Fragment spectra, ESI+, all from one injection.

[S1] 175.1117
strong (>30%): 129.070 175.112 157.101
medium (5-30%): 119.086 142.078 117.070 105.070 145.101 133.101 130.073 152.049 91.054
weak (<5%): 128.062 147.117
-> Peaks explained: 157.101 C12H13+, 129.070 C10H9+. Ion formula C12H15O+; adduct and structure open. tR 4.0 min.

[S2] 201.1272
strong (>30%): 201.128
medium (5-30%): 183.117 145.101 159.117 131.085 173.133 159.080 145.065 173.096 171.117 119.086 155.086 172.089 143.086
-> Fragments: 183.117 C14H15+, 159.117 C12H15+, 145.101 C11H13+, 131.085 C10H11+. Ion formula C14H17O+; adduct and structure open. tR 4.0 min.

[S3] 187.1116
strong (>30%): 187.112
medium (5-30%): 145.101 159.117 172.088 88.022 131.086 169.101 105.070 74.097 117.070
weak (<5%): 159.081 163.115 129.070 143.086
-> Assigned ions: 159.117 C12H15+, 145.101 C11H13+, 131.086 C10H11+. Ion formula probably C13H15O+. tR 4.0 min.

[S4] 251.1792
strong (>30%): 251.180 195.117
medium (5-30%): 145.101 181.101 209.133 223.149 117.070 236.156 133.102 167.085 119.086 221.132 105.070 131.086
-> Assigned ions: 195.117 C15H15+, 181.101 C14H13+, 145.101 C11H13+. Ion formula C19H23+; adduct and structure open. tR 4.0 min.

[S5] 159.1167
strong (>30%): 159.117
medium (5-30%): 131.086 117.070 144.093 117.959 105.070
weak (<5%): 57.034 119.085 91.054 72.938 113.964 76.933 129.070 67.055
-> Main product ions: 131.086 C10H11+, 117.070 C9H9+, 105.070 C8H9+. Ion formula C12H15+; adduct and structure open. tR 4.0 min.

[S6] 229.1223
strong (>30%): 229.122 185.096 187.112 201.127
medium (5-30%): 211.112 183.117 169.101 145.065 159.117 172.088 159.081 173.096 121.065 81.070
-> Ion formula C15H17O2+; adduct and structure open. tR 4.0 min.

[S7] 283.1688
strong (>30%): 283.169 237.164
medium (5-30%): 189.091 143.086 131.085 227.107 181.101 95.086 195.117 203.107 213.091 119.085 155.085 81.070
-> Main product ions: 237.164 C18H21+, 227.107 C15H15O2+, 189.091 C12H13O2+, 181.101 C14H13+, 143.086 C11H11+, 131.085 C10H11+. Ion formula C19H23O2+; adduct and structure open. tR 4.0 min.

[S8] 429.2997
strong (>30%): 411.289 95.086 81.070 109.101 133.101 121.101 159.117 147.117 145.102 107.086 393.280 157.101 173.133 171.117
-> Fragment formulas: 411.289 C27H39O3+, 109.101 C8H13+, 95.086 C7H11+, 81.070 C6H9+. Ion formula C27H41O4+; adduct and structure open. tR 4.0 min.

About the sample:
Species: Rattus norvegicus
MS platform: Q Exactive
Preparation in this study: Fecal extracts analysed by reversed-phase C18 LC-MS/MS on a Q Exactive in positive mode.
Setting: chronic disruption of rhythms
Material: feces
Treatment: prebiotic diet
Study: ONR Primary - Rat - fecal
